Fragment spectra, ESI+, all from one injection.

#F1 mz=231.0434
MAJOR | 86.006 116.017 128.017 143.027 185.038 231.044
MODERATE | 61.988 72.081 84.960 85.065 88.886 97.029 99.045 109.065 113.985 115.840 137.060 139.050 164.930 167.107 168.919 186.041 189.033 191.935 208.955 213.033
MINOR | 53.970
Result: Ion C8H11N2O4S+; neutral C8H10N2O4S, RDBE 5; structure open. RT 1.5 min.

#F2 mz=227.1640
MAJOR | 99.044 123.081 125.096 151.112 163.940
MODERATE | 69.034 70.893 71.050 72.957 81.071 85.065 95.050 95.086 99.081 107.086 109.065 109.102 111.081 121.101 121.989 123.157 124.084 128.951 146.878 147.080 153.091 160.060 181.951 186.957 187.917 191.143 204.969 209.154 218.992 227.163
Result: Likely formula C13H22O3 ([M+H]+, ion C13H23O3+). Confidence 0.96. RT 1.9 min.

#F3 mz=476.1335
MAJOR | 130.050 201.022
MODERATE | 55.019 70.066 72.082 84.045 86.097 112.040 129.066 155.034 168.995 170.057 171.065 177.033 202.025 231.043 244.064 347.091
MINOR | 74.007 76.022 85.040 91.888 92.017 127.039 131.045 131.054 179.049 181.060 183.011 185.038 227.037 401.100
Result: Likely formula C18H25N3O10S ([M+H]+, ion C18H26N3O10S+). Likely class: Carboxylic acids and derivatives. Confidence 0.98. RT 2.0 min.

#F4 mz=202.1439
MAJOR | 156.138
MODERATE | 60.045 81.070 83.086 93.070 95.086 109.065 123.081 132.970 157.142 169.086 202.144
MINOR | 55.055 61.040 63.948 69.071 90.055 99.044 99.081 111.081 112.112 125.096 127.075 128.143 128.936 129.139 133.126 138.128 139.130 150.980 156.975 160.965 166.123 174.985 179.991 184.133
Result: Ion formula C10H20NO3+; adduct and structure open. Confidence 0.99. RT 2.0 min.

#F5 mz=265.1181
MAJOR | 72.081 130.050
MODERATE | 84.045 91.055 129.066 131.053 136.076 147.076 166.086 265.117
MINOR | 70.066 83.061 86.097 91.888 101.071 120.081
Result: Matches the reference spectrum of Phenylacetylglutamine. Formula C13H16N2O4, ion [M+H]+, structure OC(=O)C(CCC(N)=O)NC(=O)Cc1ccccc1. Compound class: Organic acids and derivatives > Carboxylic acids and derivatives. RT 2.0 min.

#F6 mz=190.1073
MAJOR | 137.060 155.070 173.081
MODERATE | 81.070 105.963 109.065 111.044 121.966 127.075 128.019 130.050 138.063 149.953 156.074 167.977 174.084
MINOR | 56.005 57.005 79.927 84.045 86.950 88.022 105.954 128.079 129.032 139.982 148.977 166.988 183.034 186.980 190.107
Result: Likely formula C8H12O4 ([M+NH4]+, ion C8H16NO4+). Confidence 0.95. RT 1.4 min.

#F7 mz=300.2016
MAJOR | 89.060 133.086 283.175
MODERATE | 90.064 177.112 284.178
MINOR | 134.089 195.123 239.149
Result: Best structure, with high confidence: Hexaethylene glycol, OCCOCCOCCOCCOCCOCCO (C12H26O7, [M+NH4]+). Likely class: Organooxygen compounds. Confidence 0.94. RT 1.9 min.
Chance of each structure for C12H26O7 [M+NH4]+: 0.94 Hexaethylene glycol, OCCOCCOCCOCCOCCOCCO | 0.06 none of these

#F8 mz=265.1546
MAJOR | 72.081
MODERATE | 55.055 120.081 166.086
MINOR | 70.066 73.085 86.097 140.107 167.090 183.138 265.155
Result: Level 2: Valylphenylalanine | C14H20N2O3 | [M+H]+ | CC(C)C(N)C(=O)NC(Cc1ccccc1)C(=O)O. (Organic acids and derivatives > Carboxylic acids and derivatives). RT 2.1 min.

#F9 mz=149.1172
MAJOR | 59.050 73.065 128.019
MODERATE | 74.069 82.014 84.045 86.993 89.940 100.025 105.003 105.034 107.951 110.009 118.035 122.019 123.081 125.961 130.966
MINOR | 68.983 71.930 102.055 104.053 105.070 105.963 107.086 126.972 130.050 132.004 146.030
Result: Likely formula C7H16O3 ([M+H]+, ion C7H17O3+). Likely class: Organooxygen compounds. Confidence 0.98. RT 1.8 min.

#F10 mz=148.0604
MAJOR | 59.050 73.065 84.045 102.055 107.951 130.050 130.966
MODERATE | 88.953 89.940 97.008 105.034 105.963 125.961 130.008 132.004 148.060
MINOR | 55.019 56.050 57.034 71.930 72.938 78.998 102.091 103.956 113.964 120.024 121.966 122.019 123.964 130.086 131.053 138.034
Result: Best structure, with high confidence: glutamic acid, NC(CCC(=O)O)C(=O)O (C5H9NO4, [M+H]+). Likely class: Carboxylic acids and derivatives. Confidence 0.90. RT 1.8 min.
Chance of each structure for C5H9NO4 [M+H]+: 0.90 glutamic acid, NC(CCC(=O)O)C(=O)O | 0.10 none of these

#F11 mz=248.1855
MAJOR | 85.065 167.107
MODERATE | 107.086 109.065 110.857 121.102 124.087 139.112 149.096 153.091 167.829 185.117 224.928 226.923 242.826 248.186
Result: Ion formula C12H26NO4+; adduct and structure open. Confidence 0.99. RT 1.5 min.

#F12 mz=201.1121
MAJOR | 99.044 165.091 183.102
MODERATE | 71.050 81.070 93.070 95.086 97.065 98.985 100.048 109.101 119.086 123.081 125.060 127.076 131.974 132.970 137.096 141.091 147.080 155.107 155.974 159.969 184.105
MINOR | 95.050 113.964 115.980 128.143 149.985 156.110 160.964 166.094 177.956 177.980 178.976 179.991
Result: Ion formula C10H17O4+; adduct and structure open. Confidence 1.00. RT 1.8 min.

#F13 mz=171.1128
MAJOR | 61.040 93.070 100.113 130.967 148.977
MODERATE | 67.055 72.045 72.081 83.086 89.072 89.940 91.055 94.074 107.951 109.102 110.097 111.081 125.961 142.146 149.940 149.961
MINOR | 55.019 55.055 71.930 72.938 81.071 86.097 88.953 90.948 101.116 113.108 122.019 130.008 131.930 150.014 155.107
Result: Likely formula C8H14N2O2 ([M+H]+, ion C8H15N2O2+). Confidence 0.95. RT 2.0 min.

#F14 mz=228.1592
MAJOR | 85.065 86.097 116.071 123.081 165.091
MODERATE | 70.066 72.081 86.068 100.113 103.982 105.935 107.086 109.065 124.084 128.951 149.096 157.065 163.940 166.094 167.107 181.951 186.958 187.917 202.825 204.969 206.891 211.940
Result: Ion formula C12H22NO3+; adduct and structure open. Confidence 1.00. RT 1.4 min.

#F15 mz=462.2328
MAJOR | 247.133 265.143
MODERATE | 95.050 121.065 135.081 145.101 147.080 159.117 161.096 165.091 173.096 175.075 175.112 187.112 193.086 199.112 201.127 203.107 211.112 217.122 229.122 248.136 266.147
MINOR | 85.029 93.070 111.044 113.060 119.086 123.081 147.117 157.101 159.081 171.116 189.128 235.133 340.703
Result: Likely formula C21H32O10 ([M+NH4]+, ion C21H36NO10+). Likely class: Prenol lipids. Confidence 0.98. RT 1.9 min.
Chance of each structure for C21H32O10 [M+NH4]+: 0.27 dihydrophaseic acid 4-O-glucoside, CC(C=CC1(O)C2(C)COC1(C)CC(OC1OC(CO)C(O)C(O)C1O)C2)=CC(=O)O | 0.05 CC1C2(OC3OC(CO)C(O)C(O)C3O)CC34CC(=O)OC3(CC(O)C4C)C1(C)CO2 | 0.68 none of these

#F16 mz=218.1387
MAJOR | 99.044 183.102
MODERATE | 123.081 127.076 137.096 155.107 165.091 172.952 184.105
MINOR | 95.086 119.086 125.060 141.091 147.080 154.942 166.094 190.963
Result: Likely formula C10H16O4 ([M+NH4]+, ion C10H20NO4+). Confidence 0.98. RT 1.6 min.
Chance of each structure for C10H16O4 [M+NH4]+: 0.18 6,9-dioxo-decanoic acid, CC(=O)CCC(=O)CCCCC(=O)O | 0.82 none of these

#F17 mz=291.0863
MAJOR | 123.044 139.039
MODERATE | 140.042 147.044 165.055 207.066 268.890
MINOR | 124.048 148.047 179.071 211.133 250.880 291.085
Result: C15H14O6, seen as [M+H]+. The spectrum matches epicatechin, Oc1cc(O)c2c(c1)OC(c1ccc(O)c(O)c1)C(O)C2 (MSI level 2). Ambiguous: 3`,4,4`,5,7-Pentahydroxyflavan (Oc1cc(O)c2c(c1)OC(c1ccc(O)c(O)c1)CC2O) fits too. Class: Phenylpropanoids and polyketides > Flavonoids. RT 2.1 min.

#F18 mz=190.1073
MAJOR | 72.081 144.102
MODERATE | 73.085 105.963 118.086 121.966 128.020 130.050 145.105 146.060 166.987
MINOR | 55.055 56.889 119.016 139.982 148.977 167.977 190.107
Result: Ion formula C8H16NO4+; adduct and structure open. Likely class: Carboxylic acids and derivatives. Confidence 1.00. RT 1.8 min.

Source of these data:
Source: Homo sapiens
MS platform: Q Exactive
Study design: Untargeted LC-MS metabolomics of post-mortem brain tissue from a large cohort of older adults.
Run details: material: brain tissue
Data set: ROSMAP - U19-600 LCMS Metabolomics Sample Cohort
